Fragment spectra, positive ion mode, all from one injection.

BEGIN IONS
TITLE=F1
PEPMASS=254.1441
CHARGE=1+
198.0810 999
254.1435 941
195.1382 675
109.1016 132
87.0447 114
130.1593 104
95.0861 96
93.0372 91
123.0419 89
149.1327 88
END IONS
Best structure, with high confidence: Irgarol, CSc1nc(NC2CC2)nc(NC(C)(C)C)n1 (C11H19N5S, [M+H]+). Retention time: 8.5 min.
Annotated peaks: 254.1435: C11H20N5S+ (precursor); 198.0810: C7H12N5S+ loss of C4H8; 109.1016: C8H13+ loss of C3H7N5S; 95.0861: C7H11+ loss of C4H9N5S
Chance of each structure for C11H19N5S [M+H]+: 100% Irgarol, CSc1nc(NC2CC2)nc(NC(C)(C)C)n1; 0% none of these

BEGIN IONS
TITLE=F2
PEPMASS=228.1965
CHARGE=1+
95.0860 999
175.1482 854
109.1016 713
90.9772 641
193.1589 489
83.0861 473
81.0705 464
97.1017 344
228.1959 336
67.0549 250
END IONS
Composition C13H26NO2+; not identified further. Retention time: 8.5 min.
Annotated peaks: 228.1959: C13H26NO2+ (precursor); 193.1589: C13H21O+ loss of H2O + NH3; 175.1482: C13H19+ loss of 2 H2O + NH3; 109.1016: C8H13+ loss of C5H13NO2; 97.1017: C7H13+ loss of C6H13NO2; 95.0860: C7H11+ loss of C6H15NO2; 83.0861: C6H11+ loss of C7H15NO2; 81.0705: C6H9+ loss of C7H17NO2; 67.0549: C5H7+ loss of C8H19NO2

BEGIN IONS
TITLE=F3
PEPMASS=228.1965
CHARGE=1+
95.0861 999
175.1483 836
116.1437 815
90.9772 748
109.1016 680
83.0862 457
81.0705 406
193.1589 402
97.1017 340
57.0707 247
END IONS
Composition C13H26NO2+; not identified further. Retention time: 8.6 min.
Annotated peaks: 193.1589: C13H21O+ loss of H2O + NH3; 175.1483: C13H19+ loss of 2 H2O + NH3; 116.1437: C7H18N+ loss of C6H8O2; 109.1016: C8H13+ loss of C5H13NO2; 97.1017: C7H13+ loss of C6H13NO2; 95.0861: C7H11+ loss of C6H15NO2; 83.0862: C6H11+ loss of C7H15NO2; 81.0705: C6H9+ loss of C7H17NO2; 57.0707: C4H9+ loss of C9H17NO2

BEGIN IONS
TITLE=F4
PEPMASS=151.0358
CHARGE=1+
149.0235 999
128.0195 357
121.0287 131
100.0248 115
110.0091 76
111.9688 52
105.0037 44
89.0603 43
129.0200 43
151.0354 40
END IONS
Unknown. Retention time: 8.7 min.

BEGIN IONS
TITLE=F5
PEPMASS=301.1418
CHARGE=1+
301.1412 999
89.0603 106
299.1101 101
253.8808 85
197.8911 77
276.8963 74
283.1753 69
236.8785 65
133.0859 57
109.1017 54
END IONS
Composition C16H22NaO4+; not identified further. This ion alone may not settle the call. Retention time: 8.7 min.
Annotated peaks: 301.1412: C16H22NaO4+ (precursor); 109.1017: C8H13+ loss of C8H9NaO4

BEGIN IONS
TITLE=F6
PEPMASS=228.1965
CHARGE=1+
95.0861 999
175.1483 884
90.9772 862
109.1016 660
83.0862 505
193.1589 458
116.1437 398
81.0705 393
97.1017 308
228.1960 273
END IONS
Composition C13H26NO2+; not identified further. Retention time: 8.7 min.
Annotated peaks: 228.1960: C13H26NO2+ (precursor); 193.1589: C13H21O+ loss of H2O + NH3; 175.1483: C13H19+ loss of 2 H2O + NH3; 116.1437: C7H18N+ loss of C6H8O2; 109.1016: C8H13+ loss of C5H13NO2; 97.1017: C7H13+ loss of C6H13NO2; 95.0861: C7H11+ loss of C6H15NO2; 83.0862: C6H11+ loss of C7H15NO2; 81.0705: C6H9+ loss of C7H17NO2

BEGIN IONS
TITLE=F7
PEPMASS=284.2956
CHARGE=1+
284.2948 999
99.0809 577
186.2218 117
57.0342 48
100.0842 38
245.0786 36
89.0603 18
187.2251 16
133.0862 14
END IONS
C18H38NO+; most likely C18H37NO as [M+H]+. No structure assigned. Retention time: 8.7 min.
Annotated peaks: 284.2948: C18H38NO+ (precursor); 186.2218: C12H28N+ loss of C6H10O; 99.0809: C6H11O+ loss of C12H27N; 57.0342: C3H5O+

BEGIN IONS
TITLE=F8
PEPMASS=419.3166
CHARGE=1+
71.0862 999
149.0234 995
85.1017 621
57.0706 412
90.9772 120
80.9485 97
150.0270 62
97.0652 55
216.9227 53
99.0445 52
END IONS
Composition C26H43O4+; not identified further. Class: Benzene and substituted derivatives. Retention time: 8.9 min.
Annotated peaks: 149.0234: C8H5O3+; 99.0445: C5H7O2+; 97.0652: C6H9O+; 85.1017: C6H13+; 71.0862: C5H11+; 57.0706: C4H9+

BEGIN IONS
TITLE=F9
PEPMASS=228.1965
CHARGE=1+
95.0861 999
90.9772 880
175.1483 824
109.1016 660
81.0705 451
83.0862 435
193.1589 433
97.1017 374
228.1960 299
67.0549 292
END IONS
Composition C13H26NO2+; not identified further. Retention time: 8.9 min.
Annotated peaks: 228.1960: C13H26NO2+ (precursor); 193.1589: C13H21O+ loss of H2O + NH3; 175.1483: C13H19+ loss of 2 H2O + NH3; 109.1016: C8H13+ loss of C5H13NO2; 97.1017: C7H13+ loss of C6H13NO2; 95.0861: C7H11+ loss of C6H15NO2; 83.0862: C6H11+ loss of C7H15NO2; 81.0705: C6H9+ loss of C7H17NO2; 67.0549: C5H7+ loss of C8H19NO2

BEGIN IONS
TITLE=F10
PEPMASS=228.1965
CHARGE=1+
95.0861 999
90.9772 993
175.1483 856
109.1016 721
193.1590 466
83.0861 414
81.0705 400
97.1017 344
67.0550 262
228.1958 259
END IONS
Composition C13H26NO2+; not identified further. Retention time: 9.0 min.
Annotated peaks: 228.1958: C13H26NO2+ (precursor); 193.1590: C13H21O+ loss of H2O + NH3; 175.1483: C13H19+ loss of 2 H2O + NH3; 109.1016: C8H13+ loss of C5H13NO2; 97.1017: C7H13+ loss of C6H13NO2; 95.0861: C7H11+ loss of C6H15NO2; 83.0861: C6H11+ loss of C7H15NO2; 81.0705: C6H9+ loss of C7H17NO2; 67.0550: C5H7+ loss of C8H19NO2

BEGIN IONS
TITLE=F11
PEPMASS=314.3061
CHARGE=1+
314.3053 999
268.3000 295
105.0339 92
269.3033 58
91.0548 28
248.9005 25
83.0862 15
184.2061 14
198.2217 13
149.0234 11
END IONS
C19H40NO2+; most likely C19H39NO2 as [M+H]+. No structure assigned. Class: Carboxylic acids and derivatives. Retention time: 9.1 min.
Annotated peaks: 314.3053: C19H40NO2+ (precursor); 268.3000: C18H38N+ loss of CH2O2; 198.2217: C13H28N+ loss of C6H12O2; 184.2061: C12H26N+ loss of C7H14O2; 91.0548: C7H7+; 83.0862: C6H11+

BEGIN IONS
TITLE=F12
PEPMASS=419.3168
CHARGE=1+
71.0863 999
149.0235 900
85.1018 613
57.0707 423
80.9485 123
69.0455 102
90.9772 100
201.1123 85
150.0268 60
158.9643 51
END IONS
Composition C26H43O4+; not identified further. Class: Benzene and substituted derivatives. Retention time: 9.2 min.
Annotated peaks: 201.1123: C10H17O4+; 149.0235: C8H5O3+; 85.1018: C6H13+; 71.0863: C5H11+; 57.0707: C4H9+

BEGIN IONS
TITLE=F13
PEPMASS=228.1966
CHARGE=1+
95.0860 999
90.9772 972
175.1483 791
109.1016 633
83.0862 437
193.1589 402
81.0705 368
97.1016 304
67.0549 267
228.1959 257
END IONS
Composition C13H26NO2+; not identified further. Retention time: 9.3 min.
Annotated peaks: 228.1959: C13H26NO2+ (precursor); 193.1589: C13H21O+ loss of H2O + NH3; 175.1483: C13H19+ loss of 2 H2O + NH3; 109.1016: C8H13+ loss of C5H13NO2; 97.1016: C7H13+ loss of C6H13NO2; 95.0860: C7H11+ loss of C6H15NO2; 83.0862: C6H11+ loss of C7H15NO2; 81.0705: C6H9+ loss of C7H17NO2; 67.0549: C5H7+ loss of C8H19NO2

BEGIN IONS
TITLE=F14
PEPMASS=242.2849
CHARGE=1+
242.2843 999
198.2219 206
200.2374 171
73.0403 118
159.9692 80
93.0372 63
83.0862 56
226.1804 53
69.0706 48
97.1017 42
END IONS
Composition C16H36N+; not identified further. Class: Organonitrogen compounds. Retention time: 9.3 min.
Annotated peaks: 242.2843: C16H36N+ (precursor); 200.2374: C13H30N+ loss of C3H6; 198.2219: C13H28N+ loss of C3H8; 97.1017: C7H13+ loss of C9H23N; 83.0862: C6H11+ loss of C10H25N; 69.0706: C5H9+ loss of C11H27N

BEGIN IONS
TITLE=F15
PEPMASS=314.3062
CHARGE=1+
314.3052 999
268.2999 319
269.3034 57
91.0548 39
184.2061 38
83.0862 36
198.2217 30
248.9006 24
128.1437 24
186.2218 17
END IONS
C19H40NO2+; most likely C19H39NO2 as [M+H]+. No structure assigned. Class: Carboxylic acids and derivatives. Retention time: 9.4 min.
Annotated peaks: 314.3052: C19H40NO2+ (precursor); 268.2999: C18H38N+ loss of CH2O2; 198.2217: C13H28N+ loss of C6H12O2; 186.2218: C12H28N+ loss of C7H12O2; 184.2061: C12H26N+ loss of C7H14O2; 128.1437: C8H18N+ loss of C11H22O2; 91.0548: C7H7+; 83.0862: C6H11+

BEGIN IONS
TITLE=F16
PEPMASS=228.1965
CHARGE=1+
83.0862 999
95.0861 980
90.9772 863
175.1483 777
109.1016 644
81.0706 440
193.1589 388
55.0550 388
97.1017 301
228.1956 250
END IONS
Composition C13H26NO2+; not identified further. Retention time: 9.4 min.
Annotated peaks: 228.1956: C13H26NO2+ (precursor); 193.1589: C13H21O+ loss of H2O + NH3; 175.1483: C13H19+ loss of 2 H2O + NH3; 109.1016: C8H13+ loss of C5H13NO2; 97.1017: C7H13+ loss of C6H13NO2; 95.0861: C7H11+ loss of C6H15NO2; 83.0862: C6H11+ loss of C7H15NO2; 81.0706: C6H9+ loss of C7H17NO2; 55.0550: C4H7+ loss of C9H19NO2

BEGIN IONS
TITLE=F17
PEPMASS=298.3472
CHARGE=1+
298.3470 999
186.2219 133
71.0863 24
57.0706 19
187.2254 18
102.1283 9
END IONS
Composition C20H44N+; not identified further. Class: Organonitrogen compounds. Retention time: 9.9 min.
Annotated peaks: 298.3470: C20H44N+ (precursor); 186.2219: C12H28N+ loss of C8H16; 102.1283: C6H16N+ loss of C14H28; 71.0863: C5H11+; 57.0706: C4H9+

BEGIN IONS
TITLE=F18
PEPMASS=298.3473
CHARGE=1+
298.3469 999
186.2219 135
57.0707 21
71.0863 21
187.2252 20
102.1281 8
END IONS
Composition C20H44N+; not identified further. Class: Organonitrogen compounds. Retention time: 10.0 min.
Annotated peaks: 298.3469: C20H44N+ (precursor); 186.2219: C12H28N+ loss of C8H16; 102.1281: C6H16N+ loss of C14H28; 71.0863: C5H11+; 57.0707: C4H9+

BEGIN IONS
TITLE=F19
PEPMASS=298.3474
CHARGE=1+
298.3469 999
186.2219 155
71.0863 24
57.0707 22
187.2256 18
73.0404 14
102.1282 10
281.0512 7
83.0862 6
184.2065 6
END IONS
Composition C20H44N+; not identified further. Class: Organonitrogen compounds. Retention time: 10.1 min.
Annotated peaks: 298.3469: C20H44N+ (precursor); 186.2219: C12H28N+ loss of C8H16; 102.1282: C6H16N+ loss of C14H28; 83.0862: C6H11+; 71.0863: C5H11+; 57.0707: C4H9+

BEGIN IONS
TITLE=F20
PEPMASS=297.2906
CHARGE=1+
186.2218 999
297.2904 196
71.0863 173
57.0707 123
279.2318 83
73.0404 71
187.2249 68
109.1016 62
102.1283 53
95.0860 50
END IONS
C18H37N2O+; most likely C18H36N2O as [M+H]+. No structure assigned. Retention time: 10.2 min.
Annotated peaks: 297.2904: C18H37N2O+ (precursor); 186.2218: C12H28N+ loss of C6H9NO; 109.1016: C8H13+ loss of C10H24N2O; 102.1283: C6H16N+ loss of C12H21NO; 95.0860: C7H11+; 73.0404: C2H5N2O+; 71.0863: C5H11+; 57.0707: C4H9+
Chance of each structure for C18H36N2O [M+H]+: 18% 1-cyclopentyl-3-dodecylurea, CCCCCCCCCCCCNC(=O)NC1CCCC1; 17% [(Z)-heptadec-8-enyl]urea, CCCCCCCCC=CCCCCCCCNC(N)=O; 65% none of these

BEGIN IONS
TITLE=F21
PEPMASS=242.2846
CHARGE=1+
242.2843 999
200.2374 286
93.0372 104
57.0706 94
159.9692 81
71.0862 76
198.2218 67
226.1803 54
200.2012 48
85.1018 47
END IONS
Composition C16H36N+; not identified further. Class: Organonitrogen compounds. Retention time: 10.2 min.
Annotated peaks: 242.2843: C16H36N+ (precursor); 200.2374: C13H30N+ loss of C3H6; 198.2218: C13H28N+ loss of C3H8; 85.1018: C6H13+ loss of C10H23N; 71.0862: C5H11+ loss of C11H25N; 57.0706: C4H9+ loss of C12H27N

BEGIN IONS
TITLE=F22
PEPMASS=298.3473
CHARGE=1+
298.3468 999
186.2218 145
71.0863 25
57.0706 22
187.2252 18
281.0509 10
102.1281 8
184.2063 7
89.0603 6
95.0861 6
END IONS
Composition C20H44N+; not identified further. Class: Organonitrogen compounds. Retention time: 10.3 min.
Annotated peaks: 298.3468: C20H44N+ (precursor); 186.2218: C12H28N+ loss of C8H16; 184.2063: C12H26N+ loss of C8H18; 102.1281: C6H16N+ loss of C14H28; 71.0863: C5H11+; 57.0706: C4H9+

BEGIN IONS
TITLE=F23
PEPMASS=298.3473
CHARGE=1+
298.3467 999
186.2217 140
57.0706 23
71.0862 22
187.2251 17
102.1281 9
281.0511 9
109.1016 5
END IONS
Composition C20H44N+; not identified further. Class: Organonitrogen compounds. Retention time: 10.4 min.
Annotated peaks: 298.3467: C20H44N+ (precursor); 186.2217: C12H28N+ loss of C8H16; 102.1281: C6H16N+ loss of C14H28; 71.0862: C5H11+; 57.0706: C4H9+

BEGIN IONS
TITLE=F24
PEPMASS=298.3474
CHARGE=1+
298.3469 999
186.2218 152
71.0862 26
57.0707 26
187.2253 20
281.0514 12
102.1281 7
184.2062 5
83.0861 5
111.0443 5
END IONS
Composition C20H44N+; not identified further. Class: Organonitrogen compounds. Retention time: 10.5 min.
Annotated peaks: 298.3469: C20H44N+ (precursor); 186.2218: C12H28N+ loss of C8H16; 102.1281: C6H16N+ loss of C14H28; 71.0862: C5H11+; 57.0707: C4H9+

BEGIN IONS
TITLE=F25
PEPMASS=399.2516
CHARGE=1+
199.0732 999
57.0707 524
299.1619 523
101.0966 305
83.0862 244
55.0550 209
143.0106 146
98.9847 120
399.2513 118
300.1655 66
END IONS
Best structure, with high confidence: Tri(butoxyethyl)phosphate, CCCCOCCOP(=O)(OCCOCCCC)OCCOCCCC (C18H39O7P, [M+H]+). Class: Organic phosphoric acids and derivatives. Retention time: 10.5 min.
Annotated peaks: 399.2513: C18H40O7P+ (precursor); 299.1619: C12H28O6P+ loss of C6H12O; 199.0732: C6H16O5P+; 143.0106: C2H8O5P+; 101.0966: C6H13O+; 98.9847: H4O4P+; 83.0862: C6H11+; 57.0707: C4H9+; 55.0550: C4H7+
Chance of each structure for C18H39O7P [M+H]+: 97% Tri(butoxyethyl)phosphate, CCCCOCCOP(=O)(OCCOCCCC)OCCOCCCC; 3% none of these

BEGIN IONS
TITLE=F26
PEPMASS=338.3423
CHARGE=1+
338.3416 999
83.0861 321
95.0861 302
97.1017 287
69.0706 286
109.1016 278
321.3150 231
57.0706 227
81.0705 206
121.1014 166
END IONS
[M+H]+ of FA 22:1 amide, C22H43NO; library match, given at the level the spectrum supports. Class: fatty acid amide. Retention time: 10.5 min.
Annotated peaks: 338.3416: C22H44NO+ (precursor); 121.1014: C9H13+; 109.1016: C8H13+; 97.1017: C7H13+; 95.0861: C7H11+; 83.0861: C6H11+; 81.0705: C6H9+; 69.0706: C5H9+; 57.0706: C4H9+

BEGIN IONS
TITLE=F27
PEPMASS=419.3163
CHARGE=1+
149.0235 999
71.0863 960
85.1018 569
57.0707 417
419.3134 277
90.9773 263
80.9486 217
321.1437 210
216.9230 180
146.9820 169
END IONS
C26H43O4+; most likely C26H42O4 as [M+H]+. No structure assigned. Class: Benzene and substituted derivatives. Retention time: 10.6 min.
Annotated peaks: 419.3134: C26H43O4+ (precursor); 149.0235: C8H5O3+; 85.1018: C6H13+; 71.0863: C5H11+; 57.0707: C4H9+
Chance of each structure for C26H42O4 [M+H]+: 34% Maxacalcitol, C=C1C(=CC=C2CCCC3(C)C2CCC3C(C)OCCC(C)(C)O)CC(O)CC1O; 13% Diisononyl phthalate, CC(C)CCCCCCOC(=O)c1ccccc1C(=O)OCCCCCCC(C)C; 7% Octyl decyl phthalate, CCCCCCCCCCOC(=O)c1ccccc1C(=O)OCCCCCCCC; 46% none of these

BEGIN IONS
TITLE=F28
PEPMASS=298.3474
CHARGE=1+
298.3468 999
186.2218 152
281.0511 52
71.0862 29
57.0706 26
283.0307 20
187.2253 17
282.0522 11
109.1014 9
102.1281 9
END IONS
Composition C20H44N+; not identified further. Class: Organonitrogen compounds. Retention time: 10.7 min.
Annotated peaks: 298.3468: C20H44N+ (precursor); 186.2218: C12H28N+ loss of C8H16; 102.1281: C6H16N+ loss of C14H28; 71.0862: C5H11+; 57.0706: C4H9+

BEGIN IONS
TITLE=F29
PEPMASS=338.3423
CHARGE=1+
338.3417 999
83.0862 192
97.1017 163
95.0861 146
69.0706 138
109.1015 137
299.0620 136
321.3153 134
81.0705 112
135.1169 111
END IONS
Tentative: FA 22:1 amide (C22H43NO, [M+H]+). (fatty acid amide). Retention time: 10.7 min.
Annotated peaks: 338.3417: C22H44NO+ (precursor); 321.3153: C22H41O+ loss of NH3; 135.1169: C10H15+; 109.1015: C8H13+; 97.1017: C7H13+; 95.0861: C7H11+; 83.0862: C6H11+; 81.0705: C6H9+; 69.0706: C5H9+

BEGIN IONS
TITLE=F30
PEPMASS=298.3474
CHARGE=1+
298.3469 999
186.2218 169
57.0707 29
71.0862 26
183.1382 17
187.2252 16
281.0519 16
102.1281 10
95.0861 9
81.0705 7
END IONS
Composition C20H44N+; not identified further. Class: Organonitrogen compounds. Retention time: 10.8 min.
Annotated peaks: 298.3469: C20H44N+ (precursor); 186.2218: C12H28N+ loss of C8H16; 102.1281: C6H16N+ loss of C14H28; 71.0862: C5H11+; 57.0707: C4H9+

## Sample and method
MS platform: Q Exactive HF-X
Study design: Interlaboratory comparison of LC-MS analysis of marine dissolved organic matter and algal extracts. Runs are replicate injections of DOM samples and blanks from one lab in positive mode.
This injection: run type: blank; method: positive mode, MS2, Q Exactive HF-X
Study: DOM Interlab-LCMS 2021 - lab 18
